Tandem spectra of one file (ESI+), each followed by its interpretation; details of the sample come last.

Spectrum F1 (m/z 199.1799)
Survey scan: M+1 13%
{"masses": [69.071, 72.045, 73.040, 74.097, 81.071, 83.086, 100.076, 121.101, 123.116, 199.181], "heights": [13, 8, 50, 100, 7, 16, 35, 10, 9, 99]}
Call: Ion C11H23N2O+, likely [M+H]+ of C11H22N2O; structure open. Confidence 0.91. tR 10.4 min. Collision energy 30.
Fragment ions: 199.181 C11H23N2O+ (precursor); 123.116 C9H15+ (loss of C2H8N2O); 121.101 C9H13+ (loss of C2H10N2O); 100.076 C5H10NO+ (loss of C6H13N); 83.086 C6H11+; 81.071 C6H9+; 74.097 C4H12N+; 73.040 C2H5N2O+; 72.045 C3H6NO+; 69.071 C5H9+
Possible structures for C11H22N2O [M+H]+ (probability): 3-cyclohexyl-1,1-diethylurea, CCN(CC)C(=O)NC1CCCCC1 0.10; none of these 0.90

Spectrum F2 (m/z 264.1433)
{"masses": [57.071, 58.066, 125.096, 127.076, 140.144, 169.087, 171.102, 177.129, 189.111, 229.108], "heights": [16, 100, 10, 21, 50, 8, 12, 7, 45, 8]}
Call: Ion formula C11H22NO6+; adduct and structure open. Confidence 0.91. tR 10.4 min. Collision energy 30.
Fragment ions: 229.108 C11H17O5+ (loss of H2O + NH3); 171.102 C9H15O3+ (loss of C2H7NO3); 169.087 C9H13O3+ (loss of C2H9NO3); 127.076 C7H11O2+; 125.096 C8H13O+; 57.071 C4H9+

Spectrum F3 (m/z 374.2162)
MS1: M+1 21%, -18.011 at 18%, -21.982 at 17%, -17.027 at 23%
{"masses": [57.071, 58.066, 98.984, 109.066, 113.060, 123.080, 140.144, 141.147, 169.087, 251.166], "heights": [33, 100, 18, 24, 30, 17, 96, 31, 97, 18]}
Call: Ion formula C18H32NO7+; adduct and structure open. Confidence 0.98. tR 10.4 min. Collision energy 30.
Fragment ions: 169.087 C9H13O3+; 123.080 C8H11O+; 113.060 C6H9O2+; 109.066 C7H9O+; 57.071 C4H9+

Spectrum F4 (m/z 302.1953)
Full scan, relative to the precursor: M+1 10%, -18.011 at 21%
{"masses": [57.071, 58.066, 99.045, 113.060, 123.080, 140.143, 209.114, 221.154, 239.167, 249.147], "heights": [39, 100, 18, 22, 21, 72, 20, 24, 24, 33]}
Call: Ion formula C15H28NO5+; adduct and structure open. Confidence 0.99. tR 10.4 min. Collision energy 30.
Fragment ions: 221.154 C14H21O2+ (loss of CH7NO3); 140.143 C9H18N+; 123.080 C8H11O+; 113.060 C6H9O2+; 99.045 C5H7O2+; 58.066 C3H8N+; 57.071 C4H9+

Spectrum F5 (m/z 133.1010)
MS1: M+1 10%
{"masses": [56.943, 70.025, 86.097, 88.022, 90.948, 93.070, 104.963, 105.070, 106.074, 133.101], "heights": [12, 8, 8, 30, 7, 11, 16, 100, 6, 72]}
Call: Ion formula C10H13+; adduct and structure open. Confidence 0.99. tR 10.5 min. Collision energy 30.
Fragment ions: 133.101 C10H13+ (precursor); 105.070 C8H9+ (loss of C2H4); 93.070 C7H9+ (loss of C3H4)

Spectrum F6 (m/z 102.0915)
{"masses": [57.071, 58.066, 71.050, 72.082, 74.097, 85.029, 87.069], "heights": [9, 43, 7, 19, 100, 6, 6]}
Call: Ion formula C5H12NO+; adduct and structure open. Confidence 0.94. tR 10.5 min. Collision energy 30.
Fragment ions: 74.097 C4H12N+ (loss of CO); 72.082 C4H10N+ (loss of CH2O); 71.050 C4H7O+ (loss of CH5N); 58.066 C3H8N+ (loss of C2H4O); 57.071 C4H9+ (loss of CH3NO)

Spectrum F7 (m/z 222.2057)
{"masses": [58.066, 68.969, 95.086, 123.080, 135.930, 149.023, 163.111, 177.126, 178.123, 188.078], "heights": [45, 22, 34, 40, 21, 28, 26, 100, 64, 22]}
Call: Unknown. tR 10.4 min. Collision energy 30.

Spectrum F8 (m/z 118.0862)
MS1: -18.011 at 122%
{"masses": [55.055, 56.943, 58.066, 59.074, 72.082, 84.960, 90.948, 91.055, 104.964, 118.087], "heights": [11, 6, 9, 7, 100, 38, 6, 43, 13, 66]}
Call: Ion formula C5H12NO2+; adduct and structure open. Likely class: Carboxylic acids and derivatives. Confidence 1.00. tR 10.4 min. Collision energy 30.
Fragment ions: 118.087 C5H12NO2+ (precursor); 72.082 C4H10N+ (loss of CH2O2); 58.066 C3H8N+ (loss of C2H4O2); 55.055 C4H7+ (loss of CH5NO2)

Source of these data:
Organism: Homo sapiens
Acquired on: Agilent 6545 QTOF
This injection: strain: MDA-MB-231; genotype: KDM2B knockdown (shKDM2B); extract: 80% methanol; material: breast cancer cells; chromatography: Reversed phase; Agilent InfityLab Poroshell 120 SB-C18 (100 x 2.1mm, 2.7um)
Project: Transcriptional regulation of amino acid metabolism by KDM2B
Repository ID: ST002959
